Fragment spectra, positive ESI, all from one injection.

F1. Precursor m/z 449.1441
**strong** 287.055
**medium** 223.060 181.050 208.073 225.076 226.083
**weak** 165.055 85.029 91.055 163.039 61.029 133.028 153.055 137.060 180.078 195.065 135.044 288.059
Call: C22H25O10+; most likely C22H24O10 as [M+H]+. No structure assigned. Confidence 0.78. Energy setting: 27.5.
Assigned peaks: 287.055 = C15H11O6+; 226.083 = C11H14O5+•; 225.076 = C11H13O5+; 223.060 = C11H11O5+; 208.073 = C11H12O4+•; 195.065 = C10H11O4+; 181.050 = C9H9O4+; 165.055 = C9H9O3+; 163.039 = C9H7O3+; 153.055 = C8H9O3+; 137.060 = C8H9O2+; 135.044 = C8H7O2+; 133.028 = C8H5O2+; 91.055 = C7H7+; 85.029 = C4H5O2+; 61.029 = C2H5O2+

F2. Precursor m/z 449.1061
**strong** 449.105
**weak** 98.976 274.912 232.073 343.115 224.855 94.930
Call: Unassigned. Energy setting: 27.5.

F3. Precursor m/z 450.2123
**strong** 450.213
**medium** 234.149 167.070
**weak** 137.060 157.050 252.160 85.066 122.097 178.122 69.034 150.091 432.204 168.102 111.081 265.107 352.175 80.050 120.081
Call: C23H32NO8+; most likely C23H31NO8 as [M+H]+. No structure assigned. Confidence 0.84. Energy setting: 27.5.
Assigned peaks: 450.213 = C23H32NO8+ precursor; 352.175 = C18H26NO6+ loss of C5H6O2; 265.107 = C14H17O5+; 252.160 = C14H22NO3+; 234.149 = C14H20NO2+; 178.122 = C11H16NO+; 168.102 = C9H14NO2+; 167.070 = C9H11O3+; 157.050 = C7H9O4+; 150.091 = C9H12NO+; 137.060 = C8H9O2+; 122.097 = C8H12N+; 120.081 = C8H10N+; 111.081 = C7H11O+; 85.066 = C5H9O+; 80.050 = C5H6N+; 69.034 = C4H5O+

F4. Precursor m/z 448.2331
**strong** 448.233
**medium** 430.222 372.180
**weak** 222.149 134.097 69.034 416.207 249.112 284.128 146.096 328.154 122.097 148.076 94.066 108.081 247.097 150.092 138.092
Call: C24H34NO7+; most likely C24H33NO7 as [M+H]+. No structure assigned. Confidence 0.97. Energy setting: 27.5.
Assigned peaks: 448.233 = C24H34NO7+ precursor; 430.222 = C24H32NO6+ loss of H2O; 416.207 = C23H30NO6+ loss of CH4O; 372.180 = C21H26NO5+ loss of C3H8O2; 328.154 = C19H22NO4+; 284.128 = C17H18NO3+; 249.112 = C14H17O4+; 247.097 = C14H15O4+; 222.149 = C13H20NO2+; 150.092 = C9H12NO+; 148.076 = C9H10NO+; 146.096 = C10H12N+; 138.092 = C8H12NO+; 134.097 = C9H12N+; 122.097 = C8H12N+; 108.081 = C7H10N+; 94.066 = C6H8N+; 69.034 = C4H5O+

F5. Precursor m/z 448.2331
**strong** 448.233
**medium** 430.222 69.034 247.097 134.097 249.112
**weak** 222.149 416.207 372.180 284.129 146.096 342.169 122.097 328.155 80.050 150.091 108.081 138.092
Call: C24H34NO7+; most likely C24H33NO7 as [M+H]+. No structure assigned. Confidence 0.97. Energy setting: 27.5.
Assigned peaks: 448.233 = C24H34NO7+ precursor; 430.222 = C24H32NO6+ loss of H2O; 416.207 = C23H30NO6+ loss of CH4O; 372.180 = C21H26NO5+ loss of C3H8O2; 342.169 = C20H24NO4+; 328.155 = C19H22NO4+; 284.129 = C17H18NO3+; 249.112 = C14H17O4+; 247.097 = C14H15O4+; 222.149 = C13H20NO2+; 150.091 = C9H12NO+; 146.096 = C10H12N+; 138.092 = C8H12NO+; 134.097 = C9H12N+; 122.097 = C8H12N+; 108.081 = C7H10N+; 80.050 = C5H6N+; 69.034 = C4H5O+

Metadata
Study organism: Stemona japonica
Instrument: Q Exactive
Data set: Reference metabolome of Stemona japonica, several tissues, redundant spectra removed
